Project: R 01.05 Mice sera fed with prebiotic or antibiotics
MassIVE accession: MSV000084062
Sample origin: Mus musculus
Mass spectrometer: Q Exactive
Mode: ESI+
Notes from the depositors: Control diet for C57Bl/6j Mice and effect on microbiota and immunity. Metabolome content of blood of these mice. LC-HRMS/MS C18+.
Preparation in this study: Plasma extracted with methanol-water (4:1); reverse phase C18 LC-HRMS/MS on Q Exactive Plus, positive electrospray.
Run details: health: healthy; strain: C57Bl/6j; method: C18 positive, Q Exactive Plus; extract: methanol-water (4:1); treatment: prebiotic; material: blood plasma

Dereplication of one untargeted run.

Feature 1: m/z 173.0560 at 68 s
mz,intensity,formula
51.9408,20,
55.0553,20,
56.0504,241,C3H6N+
58.0661,158,C3H8N+
67.0551,79,C5H7+
69.0344,15,
70.0297,25,
70.0660,128,C4H8N+
71.0501,27,
75.8924,14,
81.0706,50,
84.0450,23,
90.9041,15,
95.0862,24,
96.0515,13,
99.0559,999,C4H7N2O+ (loss of C2H2O3)
99.0925,26,
102.0556,132,C4H8NO2+ (loss of C2HNO2)
109.0652,25,
109.1017,85,
116.0711,184,
119.9512,13,
127.0506,234,C5H7N2O2+ (loss of CH2O2)
127.0865,14,
137.0601,34,
145.0974,214,
149.9410,32,
155.0456,56,C6H7N2O3+ (loss of H2O)
173.0560,244,C6H9N2O4+ precursor
Interpretation: The ion is C6H9N2O4+.
Possible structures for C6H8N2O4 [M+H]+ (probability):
- 2-(4-methyl-2,5-dioxoimidazolidin-1-yl)acetic acid, CC1NC(=O)N(CC(=O)O)C1=O (0.27)
- 2-(2,3-dioxopiperazin-1-yl)acetic acid, O=C(O)CN1CCNC(=O)C1=O (0.03)
- none of these (0.70)

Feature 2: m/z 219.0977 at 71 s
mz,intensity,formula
53.0397,24,
56.0504,693,C3H6N+
57.0343,52,C3H5O+
57.0538,24,
58.0660,79,C3H8N+
60.0453,298,C2H6NO+
60.0565,81,
67.0550,38,
70.0296,32,
70.0660,205,C4H8N+
72.0816,45,C4H10N+
74.0609,440,C3H8NO+
75.0447,27,
82.0659,23,
84.0451,791,C4H6NO+
84.0815,999,C5H10N+
90.0556,744,C3H8NO2+
91.0548,26,
102.0557,26,
116.0713,59,C5H10NO2+
128.0709,29,
129.1024,332,C6H13N2O+ (loss of C2H2O4)
130.0502,214,C5H8NO3+ (loss of C3H7NO2)
136.0760,180,
156.0659,175,C7H10NO3+ (loss of CH5NO2)
156.1022,218,
158.0926,28,
172.9761,26,
173.1290,32,
175.1194,106,
202.0714,153,C8H12NO5+ (loss of NH3)
206.0924,36,
219.0977,123,C8H15N2O5+ precursor
Interpretation: C8H15N2O5+; most likely C8H14N2O5 as [M+H]+. No structure assigned. Likely class: Carboxylic acids and derivatives.
Possible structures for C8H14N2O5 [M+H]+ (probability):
- CC(NC(=O)CCC(N)C(=O)O)C(=O)O (0.11)
- none of these (0.89)

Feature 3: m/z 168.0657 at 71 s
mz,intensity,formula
56.0503,18,
67.0550,32,
70.0405,11,
94.0658,107,C6H8N+ (loss of C2H2O3)
104.0536,11,
106.0654,38,
122.0604,68,C7H8NO+ (loss of CH2O2)
126.0302,14,
141.0408,34,
150.0552,999,C8H8NO2+ (loss of H2O)
168.0658,85,C8H10NO3+ precursor
Interpretation: C8H10NO3+; most likely C8H9NO3 as [M+H]+. No structure assigned. Likely class: Pyridines and derivatives.
Possible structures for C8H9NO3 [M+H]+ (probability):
- Pyridoxal, Cc1ncc(CO)c(C=O)c1O (0.42)
- none of these (0.58)

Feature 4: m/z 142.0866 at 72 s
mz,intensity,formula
55.9352,28,
56.9432,92,
68.0503,338,C4H6N+ (loss of C3H6O2)
69.0343,48,C4H5O+ (loss of C3H7NO)
70.0657,20,
72.9379,137,
74.0149,18,
90.9485,83,
96.0814,562,C6H10N+ (loss of CH2O2)
113.9641,111,
114.0556,24,C5H8NO2+ (loss of C2H4)
131.9746,38,
142.0865,999,C7H12NO2+ precursor
Interpretation: The ion is C7H12NO2+. Likely class: Carboxylic acids and derivatives.

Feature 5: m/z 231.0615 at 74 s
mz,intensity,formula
55.9354,103,
56.0504,232,C3H6N+
58.0661,236,C3H8N+
68.0503,24,
70.0660,640,C4H8N+
72.0816,101,
73.0293,32,
83.0612,56,C4H7N2+
84.0814,55,C5H10N+
85.0768,392,C4H9N2+
88.0400,137,C3H6NO2+
88.9691,28,
90.9483,29,
98.0847,34,
102.0556,240,C4H8NO2+
113.1079,124,
113.9645,27,
116.0711,999,C5H10NO2+
117.9600,31,
125.0715,36,
128.9512,102,
129.0662,96,C5H9N2O2+
131.9743,25,
146.9614,72,
157.0612,524,C6H9N2O3+ (loss of C2H2O3)
157.0973,327,
159.1131,58,
161.9611,59,
171.0762,85,
179.9707,32,
185.0561,171,C7H9N2O4+ (loss of CH2O2)
185.0923,108,
196.0606,152,
203.1028,482,
213.0870,79,
231.0618,330,C8H11N2O6+ precursor
Interpretation: Level 4: C8H10N2O6 | [M+H]+.

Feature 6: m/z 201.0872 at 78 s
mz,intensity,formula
55.0188,43,C3H3O+
55.0552,50,C4H7+
56.0505,55,C3H6N+
57.0339,42,C3H5O+
57.0706,46,C4H9+
67.0550,105,C5H7+
70.0660,425,C4H8N+
71.0499,168,C4H7O+
71.0612,292,C3H7N2+
72.0451,129,C3H6NO+
81.0704,114,C6H9+
82.0659,230,C5H8N+
84.0451,999,C4H6NO+
84.0816,48,C5H10N+
85.0294,76,C4H5O2+
95.0862,79,C7H11+
110.0605,169,C6H8NO+ (loss of C2H5NO3)
119.0859,52,
127.0393,79,C6H7O3+ (loss of C2H6N2O)
128.0708,127,C6H10NO2+ (loss of C2H3NO2)
130.0501,169,C5H8NO3+ (loss of C3H5NO)
137.0974,39,
138.0551,55,C7H8NO2+ (loss of CH5NO2)
138.0917,53,
156.0657,169,C7H10NO3+ (loss of CH3NO)
161.0024,73,
177.9556,53,
184.0605,307,C8H10NO4+ (loss of NH3)
201.0875,160,C8H13N2O4+ precursor
Interpretation: The ion is C8H13N2O4+. Likely class: Carboxylic acids and derivatives.

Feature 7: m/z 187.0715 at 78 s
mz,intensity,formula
56.0504,309,C3H6N+
58.0661,61,C3H8N+
67.0551,16,
68.0504,11,
70.0659,16,
72.0450,13,
72.0690,18,
81.0705,21,
83.0862,14,
84.0451,15,
84.0689,22,
85.0767,836,C4H9N2+
87.0923,13,
88.0223,45,
88.0399,11,
97.0765,31,
102.0555,129,C4H8NO2+ (loss of C3H3NO2)
113.0714,999,C5H9N2O+ (loss of C2H2O3)
116.0712,24,
116.9520,16,
117.9600,12,
118.9677,20,
123.0811,12,
129.0184,15,
130.0502,95,C5H8NO3+ (loss of C2H3NO)
131.0818,227,C5H11N2O2+ (loss of C2O2)
134.9625,10,
141.0660,323,C6H9N2O2+ (loss of CH2O2)
142.0743,15,
159.0767,41,C6H11N2O3+ (loss of CO)
169.0609,113,C7H9N2O3+ (loss of H2O)
187.0715,678,C7H11N2O4+ precursor
Interpretation: C7H11N2O4+; most likely C7H10N2O4 as [M+H]+. No structure assigned. Likely class: Carboxylic acids and derivatives.
Possible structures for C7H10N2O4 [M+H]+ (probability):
- 2-(4-methyl-2,3-dioxopiperazin-1-yl)acetic acid, CN1CCN(CC(=O)O)C(=O)C1=O (0.21)
- 2-(4-methyl-2,5-dioxopiperazin-1-yl)acetic acid, CN1CC(=O)N(CC(=O)O)CC1=O (0.04)
- none of these (0.75)

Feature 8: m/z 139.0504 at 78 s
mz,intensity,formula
55.0187,80,C3H3O+ (loss of C3H4N2O)
68.9980,999,C3HO2+ (loss of C3H6N2)
93.0453,45,C5H5N2+ (loss of CH2O2)
104.9328,20,
110.8855,20,
111.0082,271,
111.8590,19,
121.0401,616,C6H5N2O+ (loss of H2O)
133.8341,24,
139.0502,156,C6H7N2O2+ precursor
Interpretation: C6H7N2O2+; most likely C6H6N2O2 as [M+H]+. No structure assigned.
Possible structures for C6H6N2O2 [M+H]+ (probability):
- 2-aminonicotinic acid, Nc1ncccc1C(=O)O (0.17)
- Urocanic acid, O=C(O)C=Cc1cnc[nH]1 (0.11)
- 2-methanimidoyl-1H-pyrrole-3-carboxylic acid, N=Cc1[nH]ccc1C(=O)O (0.04)
- 1H-diazepine-4-carboxylic acid, O=C(O)C1=CC=CNN=C1 (0.04)
- 1H-1,4-diazepine-6-carboxylic acid, O=C(O)C1=CNC=CN=C1 (0.04)
- none of these (0.60)
